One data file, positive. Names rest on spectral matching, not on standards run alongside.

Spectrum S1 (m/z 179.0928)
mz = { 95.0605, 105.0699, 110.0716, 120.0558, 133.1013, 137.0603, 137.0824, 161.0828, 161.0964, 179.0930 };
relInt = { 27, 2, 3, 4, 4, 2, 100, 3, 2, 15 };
ann = ["C5H7N2+", "", "", "C6H6N3+", "", "", "C6H9N4+", "", "", "C8H11N4O+ (precursor)"]
Assignment: Composition C8H11N4O+; not identified further. Retention time: 4 s.

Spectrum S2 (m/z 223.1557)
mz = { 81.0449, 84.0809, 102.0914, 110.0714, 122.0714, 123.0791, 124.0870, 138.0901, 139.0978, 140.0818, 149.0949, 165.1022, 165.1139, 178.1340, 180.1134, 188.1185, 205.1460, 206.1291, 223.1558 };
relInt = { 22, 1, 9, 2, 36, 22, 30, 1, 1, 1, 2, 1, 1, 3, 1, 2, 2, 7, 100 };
ann = ["C4H5N2+", "", "C5H12NO+", "C5H8N3+", "C6H8N3+", "C6H9N3+•", "C6H10N3+", "", "", "", "", "", "", "C10H16N3+", "", "C11H14N3+", "", "C11H16N3O+", "C11H19N4O+ (precursor)"]
Assignment: Tentative composition C11H19N4O+. Retention time: 39 s.

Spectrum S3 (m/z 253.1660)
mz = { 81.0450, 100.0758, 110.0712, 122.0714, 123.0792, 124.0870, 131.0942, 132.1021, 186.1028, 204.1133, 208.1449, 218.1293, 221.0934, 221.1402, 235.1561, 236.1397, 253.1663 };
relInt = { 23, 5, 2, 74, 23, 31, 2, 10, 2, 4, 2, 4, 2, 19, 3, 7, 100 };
ann = ["C4H5N2+", "C5H10NO+", "", "C6H8N3+", "C6H9N3+•", "C6H10N3+", "", "C6H14NO2+", "", "C11H14N3O+", "", "C12H16N3O+", "", "", "C12H19N4O+", "C12H18N3O2+", "C12H21N4O2+ (precursor)"]
Assignment: Composition C12H21N4O2+; not identified further. Retention time: 40 s.

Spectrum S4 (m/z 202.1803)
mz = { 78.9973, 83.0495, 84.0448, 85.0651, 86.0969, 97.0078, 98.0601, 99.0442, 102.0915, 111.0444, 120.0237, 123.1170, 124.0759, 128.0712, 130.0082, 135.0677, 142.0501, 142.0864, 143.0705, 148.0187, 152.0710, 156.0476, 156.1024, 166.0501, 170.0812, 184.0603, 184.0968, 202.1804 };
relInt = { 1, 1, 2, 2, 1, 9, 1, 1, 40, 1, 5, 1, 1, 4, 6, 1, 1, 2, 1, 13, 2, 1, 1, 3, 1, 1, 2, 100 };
ann = ["", "", "C4H6NO+", "C5H9O+", "", "", "", "", "C5H12NO+", "", "", "", "", "", "", "", "", "", "", "", "", "", "", "", "", "", "", "C11H24NO2+ (precursor)"]
Assignment: Composition C11H24NO2+; not identified further. Retention time: 53 s.
Chance of each structure for C11H23NO2 [M+H]+: 35% 4-Hydroxy-1-(2-hydroxyethyl)-2,2,6,6-tetramethylpiperidine, CC1(C)CC(O)CC(C)(C)N1CCO | 4% 1-(2-hydroxyethyl)-2,2,5,5-tetramethylpiperidin-4-ol, CC1(C)CN(CCO)C(C)(C)CC1O | 61% something else

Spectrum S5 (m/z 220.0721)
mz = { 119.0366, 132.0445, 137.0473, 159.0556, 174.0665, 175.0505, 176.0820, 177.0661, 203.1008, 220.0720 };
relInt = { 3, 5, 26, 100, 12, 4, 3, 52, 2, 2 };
ann = ["", "C8H6NO+", "C7H7NO2+•", "C9H7N2O+", "C9H8N3O+", "C9H7N2O2+", "", "C9H9N2O2+", "", "C10H10N3O3+ (precursor)"]
Assignment: Likely formula C10H9N3O3 ([M+H]+, ion C10H10N3O3+). Retention time: 55 s.

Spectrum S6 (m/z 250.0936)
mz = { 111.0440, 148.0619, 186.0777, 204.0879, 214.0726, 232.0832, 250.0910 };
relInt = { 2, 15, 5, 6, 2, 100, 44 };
ann = ["", "C6H6N5+", "C9H8N5+", "C9H10N5O+", "", "C10H10N5O2+", "C10H12N5O3+ (precursor)"]
Assignment: Likely formula C10H11N5O3 ([M+H]+, ion C10H12N5O3+). Retention time: 56 s.
Chance of each structure for C10H11N5O3 [M+H]+: 8% O=C(O)C(=CCNc1ncnc2nc[nH]c12)CO (in silico) | 6% 8,5'-Cyclo-2'-deoxyadenosine, Nc1ncnc2c1nc1n2C2CC(O)C(O2)C1O | 86% something else

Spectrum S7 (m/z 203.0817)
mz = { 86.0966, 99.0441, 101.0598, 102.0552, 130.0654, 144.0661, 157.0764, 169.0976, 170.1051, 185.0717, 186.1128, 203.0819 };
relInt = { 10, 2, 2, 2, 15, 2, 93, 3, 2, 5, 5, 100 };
ann = ["", "", "", "", "C9H8N+", "", "C10H9N2+", "", "", "C11H9N2O+", "", "C11H11N2O2+ (precursor)"]
Assignment: Composition C11H11N2O2+; not identified further. Retention time: 63 s.

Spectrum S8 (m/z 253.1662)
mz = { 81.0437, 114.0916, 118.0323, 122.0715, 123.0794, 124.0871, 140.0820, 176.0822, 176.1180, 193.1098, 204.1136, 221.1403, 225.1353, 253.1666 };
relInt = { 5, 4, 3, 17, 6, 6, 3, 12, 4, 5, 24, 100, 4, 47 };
ann = ["", "", "", "C6H8N3+", "", "C6H10N3+", "", "C9H10N3O+", "", "", "C11H14N3O+", "", "", "C12H21N4O2+ (precursor)"]
Assignment: Composition C12H21N4O2+; not identified further. Retention time: 64 s.

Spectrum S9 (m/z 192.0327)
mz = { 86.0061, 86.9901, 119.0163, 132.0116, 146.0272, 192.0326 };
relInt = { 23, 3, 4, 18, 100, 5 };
ann = ["C3H4NS+", "", "C4H7O2S+", "C4H6NO2S+", "C5H8NO2S+", "C6H10NO4S+ (precursor)"]
Assignment: Likely formula C6H9NO4S ([M+H]+, ion C6H10NO4S+). Retention time: 64 s.
Chance of each structure for C6H9NO4S [M+H]+: 32% 4-methoxycarbonyl-1,3-thiazolidine-2-carboxylic acid, COC(=O)C1CSC(C(=O)O)N1 | 14% 2-(carboxymethyl)-1,3-thiazolidine-4-carboxylic acid, O=C(O)CC1NC(C(=O)O)CS1 | 5% 2-methoxycarbonyl-1,3-thiazolidine-4-carboxylic acid, COC(=O)C1NC(C(=O)O)CS1 | 3% thiomorpholine-3,5-dicarboxylic acid, O=C(O)C1CSCC(C(=O)O)N1 | 46% something else

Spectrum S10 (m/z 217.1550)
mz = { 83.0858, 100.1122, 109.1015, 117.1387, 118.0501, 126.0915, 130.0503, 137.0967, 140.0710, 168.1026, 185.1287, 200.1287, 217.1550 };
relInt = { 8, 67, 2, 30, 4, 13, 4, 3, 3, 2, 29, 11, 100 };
ann = ["C6H11+", "C6H14N+", "", "C6H17N2+", "C4H8NO3+", "C7H12NO+", "C5H8NO3+", "C9H13O+", "C7H10NO2+", "", "C9H17N2O2+", "C10H18NO3+", "C10H21N2O3+ (precursor)"]
Assignment: Likely formula C10H20N2O3 ([M+H]+, ion C10H21N2O3+). Retention time: 78 s.

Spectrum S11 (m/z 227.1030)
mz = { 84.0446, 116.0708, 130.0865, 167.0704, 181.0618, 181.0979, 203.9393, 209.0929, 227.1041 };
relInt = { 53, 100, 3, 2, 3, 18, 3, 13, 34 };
ann = ["C4H6NO+", "C5H10NO2+", "", "C9H11O3+", "", "C9H13N2O2+", "", "C10H13N2O3+", "C10H15N2O4+ (precursor)"]
Assignment: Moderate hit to PyroGlu-Pro, C(=O)(O)C1CCCN1C(=O)C1CCC(=O)N1; C10H14N2O4 as [M+H]+. The formula is firmer than the structure. Retention time: 99 s.

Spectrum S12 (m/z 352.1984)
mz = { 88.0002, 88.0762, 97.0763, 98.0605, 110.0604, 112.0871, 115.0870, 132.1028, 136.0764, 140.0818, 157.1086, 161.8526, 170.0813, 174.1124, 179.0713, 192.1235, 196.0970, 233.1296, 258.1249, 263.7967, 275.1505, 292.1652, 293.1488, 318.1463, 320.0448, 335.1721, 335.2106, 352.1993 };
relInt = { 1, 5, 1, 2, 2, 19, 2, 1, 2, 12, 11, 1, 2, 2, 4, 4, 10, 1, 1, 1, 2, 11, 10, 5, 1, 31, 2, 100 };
ann = ["", "C4H10NO+", "", "C5H8NO+", "C6H8NO+", "C5H10N3+", "C5H11N2O+", "", "C8H10NO+", "C6H10N3O+", "C6H13N4O+", "", "C8H12NO3+", "C8H16NO3+", "C10H11O3+", "C8H18NO4+", "C10H14NO3+", "", "C14H16N3O2+", "", "C14H19N4O2+", "C15H22N3O3+", "", "", "", "C16H23N4O4+", "", "C16H26N5O4+ (precursor)"]
Assignment: Likely formula C16H25N5O4 ([M+H]+, ion C16H26N5O4+). Retention time: 112 s.

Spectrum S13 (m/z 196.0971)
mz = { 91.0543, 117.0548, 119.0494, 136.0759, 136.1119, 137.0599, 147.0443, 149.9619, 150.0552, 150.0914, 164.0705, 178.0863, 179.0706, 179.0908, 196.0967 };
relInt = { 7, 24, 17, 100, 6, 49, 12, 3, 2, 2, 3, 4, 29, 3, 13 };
ann = ["C7H7+", "", "C8H7O+", "C8H10NO+", "", "C8H9O2+", "C9H7O2+", "", "", "", "", "", "C10H11O3+", "", "C10H14NO3+ (precursor)"]
Assignment: Tentative: Tyrosine methyl ester (C10H13NO3, [M+H]+), COC(=O)C(N)Cc1ccc(O)cc1, or a close isomer. Retention time: 116 s.

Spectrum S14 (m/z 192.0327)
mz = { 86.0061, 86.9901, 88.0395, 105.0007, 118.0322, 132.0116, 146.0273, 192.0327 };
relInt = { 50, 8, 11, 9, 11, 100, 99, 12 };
ann = ["C3H4NS+", "C3H3OS+", "C3H6NO2+", "C3H5O2S+", "C4H8NOS+", "C4H6NO2S+", "C5H8NO2S+", "C6H10NO4S+ (precursor)"]
Assignment: Likely formula C6H9NO4S ([M+H]+, ion C6H10NO4S+). Retention time: 117 s.
Chance of each structure for C6H9NO4S [M+H]+: 30% 2-(carboxymethyl)-1,3-thiazolidine-4-carboxylic acid, O=C(O)CC1NC(C(=O)O)CS1 | 26% 2-methoxycarbonyl-1,3-thiazolidine-4-carboxylic acid, COC(=O)C1NC(C(=O)O)CS1 | 44% something else

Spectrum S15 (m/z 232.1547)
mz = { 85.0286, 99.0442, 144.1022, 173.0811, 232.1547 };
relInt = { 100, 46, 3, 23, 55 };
ann = ["C4H5O2+", "C5H7O2+", "", "C8H13O4+", "C11H22NO4+ (precursor)"]
Assignment: Composition C11H22NO4+; not identified further. Retention time: 123 s.

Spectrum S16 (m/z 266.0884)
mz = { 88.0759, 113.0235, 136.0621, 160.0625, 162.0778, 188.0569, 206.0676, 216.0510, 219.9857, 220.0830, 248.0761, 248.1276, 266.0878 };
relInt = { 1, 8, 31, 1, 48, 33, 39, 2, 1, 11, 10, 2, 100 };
ann = ["", "C5H5O3+", "C5H6N5+", "", "C7H8N5+", "C8H6N5O+", "C8H8N5O2+", "", "", "C9H10N5O2+", "", "", "C10H12N5O4+ (precursor)"]
Assignment: Likely formula C10H11N5O4 ([M+H]+, ion C10H12N5O4+). Retention time: 125 s.

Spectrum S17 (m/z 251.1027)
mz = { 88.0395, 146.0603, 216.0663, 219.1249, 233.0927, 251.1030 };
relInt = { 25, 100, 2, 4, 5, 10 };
ann = ["C3H6NO2+", "C9H8NO+", "", "", "C12H13N2O3+", "C12H15N2O4+ (precursor)"]
Assignment: Likely formula C12H14N2O4 ([M+H]+, ion C12H15N2O4+). Retention time: 126 s.
Chance of each structure for C12H14N2O4 [M+H]+: 10% COC(=O)C(N)CC1(O)C(=O)Nc2ccccc21 (in silico) | 90% something else

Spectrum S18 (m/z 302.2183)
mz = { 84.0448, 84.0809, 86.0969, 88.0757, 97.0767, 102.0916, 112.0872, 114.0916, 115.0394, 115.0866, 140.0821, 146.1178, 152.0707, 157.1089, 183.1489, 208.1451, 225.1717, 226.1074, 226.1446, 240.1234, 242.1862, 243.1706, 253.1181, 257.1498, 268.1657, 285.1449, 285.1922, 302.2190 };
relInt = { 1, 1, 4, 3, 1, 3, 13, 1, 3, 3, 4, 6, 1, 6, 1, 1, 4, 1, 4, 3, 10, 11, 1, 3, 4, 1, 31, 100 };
ann = ["", "", "C5H12N+", "C4H10NO+", "", "C5H12NO+", "C5H10N3+", "", "C5H7O3+", "C5H11N2O+", "C6H10N3O+", "C7H16NO2+", "", "C6H13N4O+", "", "", "C11H21N4O+", "", "", "", "C12H24N3O2+", "C12H23N2O3+", "", "", "", "", "C13H25N4O3+", "C13H28N5O3+ (precursor)"]
Assignment: Likely formula C13H27N5O3 ([M+H]+, ion C13H28N5O3+). Retention time: 131 s.

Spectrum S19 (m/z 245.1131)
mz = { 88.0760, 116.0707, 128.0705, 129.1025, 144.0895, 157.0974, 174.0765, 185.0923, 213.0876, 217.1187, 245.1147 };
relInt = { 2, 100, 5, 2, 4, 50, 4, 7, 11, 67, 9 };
ann = ["", "C5H10NO2+", "C6H10NO2+", "", "", "C7H13N2O2+", "C7H12NO4+", "C8H13N2O3+", "C9H13N2O4+", "C9H17N2O4+", "C10H17N2O5+ (precursor)"]
Assignment: Likely formula C10H16N2O5 ([M+H]+, ion C10H17N2O5+). Class: Carboxylic acids and derivatives. Retention time: 138 s.
Chance of each structure for C10H16N2O5 [M+H]+: 46% COC(=O)CN1CCN(CC(=O)OC)C(=O)C1 | 54% something else

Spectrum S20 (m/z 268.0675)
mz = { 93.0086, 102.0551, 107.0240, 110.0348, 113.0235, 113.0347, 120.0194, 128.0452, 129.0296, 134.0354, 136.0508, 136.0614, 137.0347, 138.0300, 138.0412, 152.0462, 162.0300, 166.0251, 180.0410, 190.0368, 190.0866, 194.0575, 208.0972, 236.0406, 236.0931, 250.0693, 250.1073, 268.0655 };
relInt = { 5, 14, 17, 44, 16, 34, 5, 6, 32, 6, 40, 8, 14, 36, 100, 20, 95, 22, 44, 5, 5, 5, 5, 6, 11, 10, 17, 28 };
ann = ["C4HN2O+", "", "C5H3N2O+", "C4H4N3O+", "C5H5O3+", "C4H5N2O2+", "", "C4H6N3O2+", "C4H5N2O3+", "C6H4N3O+", "C6H6N3O+", "", "C6H5N2O2+", "C5H4N3O2+", "", "C6H6N3O2+", "C7H4N3O2+", "C6H4N3O3+", "C7H6N3O3+", "C7H4N5O2+", "", "", "", "C8H6N5O4+", "", "", "", "C9H10N5O5+ (precursor)"]
Assignment: Likely formula C9H9N5O5 ([M+H]+, ion C9H10N5O5+). Retention time: 140 s.

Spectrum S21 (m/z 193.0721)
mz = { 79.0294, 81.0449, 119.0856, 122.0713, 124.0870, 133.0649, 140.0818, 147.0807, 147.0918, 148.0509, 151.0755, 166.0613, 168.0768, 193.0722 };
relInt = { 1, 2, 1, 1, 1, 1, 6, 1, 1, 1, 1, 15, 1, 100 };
ann = ["C4H3N2+", "C4H5N2+", "", "C6H8N3+", "", "", "", "", "", "C7H6N3O+", "", "C7H8N3O2+", "", "C8H9N4O2+ (precursor)"]
Assignment: Composition C8H9N4O2+; not identified further. Retention time: 141 s.
Chance of each structure for C8H8N4O2 [M+H]+: 23% 6,7-dimethyl-1H-pteridine-2,4-dione, Cc1nc2[nH]c(=O)[nH]c(=O)c2nc1C | 16% 7,8-dimethylpteridine-2,4-dione, Cc1cnc2c(=O)[nH]c(=O)nc-2n1C | 3% 1,6-dimethylpteridine-2,4-dione, Cc1cnc2c(n1)c(=O)[nH]c(=O)n2C | 3% Cc1cn(C)c2nc(=O)[nH]c(=O)c-2n1 (in silico) | 55% something else

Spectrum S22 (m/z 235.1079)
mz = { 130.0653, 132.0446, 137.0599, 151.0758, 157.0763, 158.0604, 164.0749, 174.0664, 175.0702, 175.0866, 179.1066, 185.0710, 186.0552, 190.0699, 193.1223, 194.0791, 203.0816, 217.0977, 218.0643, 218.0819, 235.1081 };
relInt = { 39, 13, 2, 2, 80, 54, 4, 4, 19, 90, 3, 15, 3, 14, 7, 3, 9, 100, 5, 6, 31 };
ann = ["C9H8N+", "C8H6NO+", "", "", "C10H9N2+", "C10H8NO+", "", "", "", "C10H11N2O+", "", "C11H9N2O+", "", "", "", "", "C11H11N2O2+", "C12H13N2O2+", "", "C12H12NO3+", "C12H15N2O3+ (precursor)"]
Assignment: Likely formula C12H14N2O3 ([M+H]+, ion C12H15N2O3+). Retention time: 143 s.
Chance of each structure for C12H14N2O3 [M+H]+: 15% COC(=O)C(N)CC1C(=O)Nc2ccccc21 (in silico) | 5% COC(=O)CC1c2ccccc2NC(=O)C1N | 5% COC(=O)C1CC2c3ccccc3NOC2N1 | 5% COC(=O)C1CC2(O)c3ccccc3NC2N1 | 70% something else

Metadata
Source: Pseudo-nitzschia delicatissima
Acquired on: Q-Exactive
Preparation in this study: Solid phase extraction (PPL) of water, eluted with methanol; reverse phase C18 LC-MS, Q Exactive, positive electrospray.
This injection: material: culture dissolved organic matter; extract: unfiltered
Dataset: Pseudonitzschia Metabolomes
